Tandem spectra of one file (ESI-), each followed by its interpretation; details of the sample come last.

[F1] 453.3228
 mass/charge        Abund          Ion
     68.0194        0.071
    179.8736        0.075
    214.0865        0.072
    243.9456        0.079
    323.3223        0.086
    347.3303        0.130
    365.3422        1.000  C24H45O2-
    366.3444        0.112
    409.3335        0.612  C25H45O4-
Likely formula C26H46O6 ([M-H]-, ion C26H45O6-). (p = 0.95). CE 27.5.

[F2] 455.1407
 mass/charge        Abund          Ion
     57.0345        0.632     C3H5O-
     59.0138        0.490    C2H3O2-
     71.0138        0.369    C3H3O2-
     73.0295        0.203    C3H5O2-
     83.0140        0.064    C4H3O2-
     85.0296        0.097    C4H5O2-
     89.0245        0.498    C3H5O3-
     93.0347        0.046     C6H5O-
     99.0089        0.381    C4H3O3-
     99.0452        0.537    C5H7O2-
    101.0246        0.356    C4H5O3-
    113.0245        0.237    C5H5O3-
    123.0457        0.117    C7H7O2-
    125.0246        0.199    C6H5O3-
    131.0352        0.128    C5H7O4-
    141.0559        0.051    C7H9O3-
    143.0353        0.098    C6H7O4-
    149.0458        0.465    C5H9O5-
    161.0456        1.000    C6H9O5-
    170.9785        0.054    C2H3O9-
    173.0460        0.050    C7H9O5-
    191.0560        0.165   C7H11O6-
    203.0562        0.111   C8H11O6-
    233.0665        0.156   C9H13O7-
    263.0777        0.219  C10H15O8-
    293.0879        0.090  C11H17O9-
    437.1300        0.131 C17H25O13-
    455.1402        0.373 C17H27O14- precursor
The ion is C17H27O14-. (p = 1.00). CE 27.5.

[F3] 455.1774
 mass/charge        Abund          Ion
     59.0138        0.685    C2H3O2-
     69.0346        0.036
     71.0139        0.483    C3H3O2-
     73.0295        0.057    C3H5O2-
     78.9591        0.060
     85.0296        0.082    C4H5O2-
     89.0245        0.614    C3H5O3-
     93.0346        0.037
     96.9698        0.063
     99.0091        0.055    C4H3O3-
    101.0245        0.184    C4H5O3-
    101.0608        1.000    C5H9O2-
    102.0643        0.040
    113.0248        0.089    C5H5O3-
    119.0352        0.044    C4H7O4-
    120.9963        0.036
    125.0244        0.232    C6H5O3-
    131.0350        0.256    C5H7O4-
    134.0815        0.030
    149.0453        0.189    C5H9O5-
    161.0461        0.050    C6H9O5-
    185.1797        0.032
    191.0548        0.062
    192.7957        0.029
    251.0945        0.041
    293.0874        0.238  C11H17O9-
    385.4347        0.029
    395.1557        0.033
Likely formula C16H28O11 ([M+CH3COO]-, ion C18H31O13-). (p = 0.76). CE 27.5.

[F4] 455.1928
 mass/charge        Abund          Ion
     57.0345        0.311     C3H5O-
     59.0138        0.116    C2H3O2-
     61.9883        0.040
     71.0139        0.042    C3H3O2-
     85.0296        0.013
     99.0453        0.238    C5H7O2-
    101.0245        0.087    C4H5O3-
    113.0247        0.016
    125.0246        0.111    C6H5O3-
    149.0974        1.000   C10H13O-
    150.1010        0.047
    161.0459        0.036
    251.1654        0.012
    353.1606        0.011
Likely formula C22H32O10 ([M-H]-, ion C22H31O10-). Likely class: Saccharolipids. (p = 0.99). CE 27.5.
Candidates for C22H32O10 [M-H]-, with the chance of each: Cc1ccc(C(C)C)c(OC2OC(COC(=O)CC(C)(O)CC(=O)O)C(O)C(O)C2O)c1 (in silico): 0.10 | Cc1ccc(C(C)C)cc1OC1OC(COC(=O)CC(C)(O)CC(=O)O)C(O)C(O)C1O (in silico): 0.06 | other: 0.84

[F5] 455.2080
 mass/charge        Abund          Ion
     59.0137        0.043    C2H3O2-
    161.0248        0.065    C9H5O3-
    162.0325        0.248   C9H6O3-•
    163.0389        0.042
    175.0034        0.061
    176.0122        0.104
    189.0195        0.072
    190.0273        0.423  C10H6O4-•
    191.0350        0.222   C10H7O4-
    191.0712        0.048  C11H11O3-
    203.0347        0.142   C11H7O4-
    204.0427        0.096  C11H8O4-•
    205.0510        0.100   C11H9O4-
    217.0512        0.097   C12H9O4-
    218.0576        0.062
    219.0663        0.074  C12H11O4-
    233.0451        0.167   C12H9O5-
    245.0804        0.048
    247.0613        0.182  C13H11O5-
    262.0843        0.100 C14H14O5-•
    275.0917        0.043
    355.1538        0.051
    368.1273        0.090 C21H20O6-•
    369.1328        0.106
    383.1502        0.631  C22H23O6-
    384.1551        0.102
    440.1848        0.286 C25H28O7-•
    455.2064        1.000 C26H31O7- precursor
The ion is C26H31O7-. (p = 0.98). CE 27.5.

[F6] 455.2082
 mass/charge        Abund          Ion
    161.0247        0.066    C9H5O3-
    162.0320        0.173   C9H6O3-•
    175.0039        0.074
    175.0399        0.055   C10H7O3-
    176.0113        0.115
    177.0194        0.050    C9H5O4-
    189.0195        0.150
    189.0553        0.093   C11H9O3-
    190.0273        0.361  C10H6O4-•
    191.0350        0.244   C10H7O4-
    203.0355        0.152   C11H7O4-
    204.0428        0.137  C11H8O4-•
    205.0503        0.076   C11H9O4-
    217.0507        0.109   C12H9O4-
    219.0665        0.080  C12H11O4-
    229.0501        0.052   C13H9O4-
    233.0454        0.121   C12H9O5-
    245.0817        0.060  C14H13O4-
    247.0612        0.189  C13H11O5-
    248.0684        0.055
    262.0851        0.098 C14H14O5-•
    368.1271        0.055 C21H20O6-•
    369.1355        0.072  C21H21O6-
    383.1500        0.432  C22H23O6-
    384.1571        0.130
    397.1659        0.062  C23H25O6-
    440.1844        0.210 C25H28O7-•
    455.2076        1.000 C26H31O7- precursor
The ion is C26H31O7-. (p = 0.98). CE 27.5.

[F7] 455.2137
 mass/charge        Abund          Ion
     55.0187        0.038
     57.0344        0.024
     59.0138        0.817    C2H3O2-
     61.9882        0.022
     71.0139        0.258    C3H3O2-
     73.0296        0.125    C3H5O2-
     78.9592        0.033
     83.0139        0.072    C4H3O2-
     85.0297        0.188    C4H5O2-
     87.0091        0.022
     89.0246        0.033
     95.0143        0.020
     99.0089        0.055    C4H3O3-
    101.0245        0.356    C4H5O3-
    113.0246        0.119    C5H5O3-
    125.0246        0.023
    129.0194        0.017
    131.0351        0.501    C5H7O4-
    152.9958        0.050
    159.0304        0.017
    161.0457        0.111    C6H9O5-
    205.1751        0.018
    209.1181        0.095  C12H17O3-
    227.1291        0.025
    263.1501        1.000  C12H23O6-
    264.1528        0.078
    307.1414        0.017
    395.1934        0.142 C17H31O10-
The ion is C19H35O12-. (p = 0.98). CE 27.5.

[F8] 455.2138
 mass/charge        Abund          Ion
     55.0189        0.031
     55.9149        0.020
     57.0345        0.024
     59.0138        0.624    C2H3O2-
     60.9334        0.017
     71.0139        0.307    C3H3O2-
     73.0295        0.164    C3H5O2-
     83.0140        0.128    C4H3O2-
     85.0296        0.217    C4H5O2-
     89.0244        0.027
     95.0146        0.020
     99.0090        0.047    C4H3O3-
    101.0245        0.441    C4H5O3-
    103.0403        0.034
    113.0247        0.170    C5H5O3-
    119.0347        0.033
    125.0242        0.029
    130.9377        0.021
    135.1401        0.019
    143.0355        0.018
    145.0876        0.032
    159.0292        0.022
    161.0454        0.124    C6H9O5-
    163.0623        0.023
    249.1347        0.850  C11H21O6-
    250.1384        0.055
    395.1924        1.000 C17H31O10-
    396.1973        0.097
The ion is C19H35O12-. Likely class: Fatty Acyls. (p = 0.99). CE 27.5.

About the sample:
Organism listed for the study: Schisandra chinensis
Acquired on: Q Exactive
Data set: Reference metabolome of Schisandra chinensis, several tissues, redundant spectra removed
